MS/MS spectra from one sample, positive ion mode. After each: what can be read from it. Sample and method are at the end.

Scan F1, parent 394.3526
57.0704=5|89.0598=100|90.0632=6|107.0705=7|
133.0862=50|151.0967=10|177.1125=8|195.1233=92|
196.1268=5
Likely formula C21H44O5 ([M+NH4]+, ion C21H48NO5+). Likely class: Organooxygen compounds. Elutes at 376 s.
Ranked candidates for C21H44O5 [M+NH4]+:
- 2-[2-[2-(2-tridecoxyethoxy)ethoxy]ethoxy]ethanol, CCCCCCCCCCCCCOCCOCCOCCOCCO, p=0.13
- 2-[2-[2-(2-tridecan-7-yloxyethoxy)ethoxy]ethoxy]ethanol, CCCCCCC(CCCCCC)OCCOCCOCCOCCO, p=0.06
- CCCCCCCCCCCC(C)OCCOCCOCCOCCO (in silico), p=0.04
- not listed, p=0.77
Peak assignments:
- m/z 57.0704 C4H9+
- m/z 107.0705 C4H11O3+
- m/z 151.0967 C6H15O4+
- m/z 195.1233 C8H19O5+

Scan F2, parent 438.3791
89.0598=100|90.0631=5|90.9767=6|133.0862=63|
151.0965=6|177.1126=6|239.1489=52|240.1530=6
Likely formula C23H48O6 ([M+NH4]+, ion C23H52NO6+). Likely class: Organooxygen compounds. Elutes at 375 s.
Ranked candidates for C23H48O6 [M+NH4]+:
- 2-[2-[2-[2-(2-tridecoxyethoxy)ethoxy]ethoxy]ethoxy]ethanol, CCCCCCCCCCCCCOCCOCCOCCOCCOCCO, p=0.13
- CCCCCCCCCCCC(C)OCCOCCOCCOCCOCCO (in silico), p=0.08
- CCCCCCCC(CCCCC)OCCOCCOCCOCCOCCO, p=0.03
- not listed, p=0.76
Peak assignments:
- m/z 151.0965 C6H15O4+
- m/z 239.1489 C10H23O6+

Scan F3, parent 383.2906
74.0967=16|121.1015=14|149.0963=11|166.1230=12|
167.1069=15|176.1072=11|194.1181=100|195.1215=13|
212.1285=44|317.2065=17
Likely formula C21H35NO4 ([M+NH4]+, ion C21H39N2O4+). Elutes at 379 s.
Peak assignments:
- m/z 74.0967 C4H12N+
- m/z 121.1015 C9H13+
- m/z 149.0963 C10H13O+
- m/z 166.1230 C10H16NO+
- m/z 167.1069 C10H15O2+
- m/z 176.1072 C11H14NO+
- m/z 194.1181 C11H16NO2+
- m/z 212.1285 C11H18NO3+

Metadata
Source: Mus musculus
Acquired on: Q Exactive
Sample: material: feces
Title: Mono-Colonized GF Reporter Mice
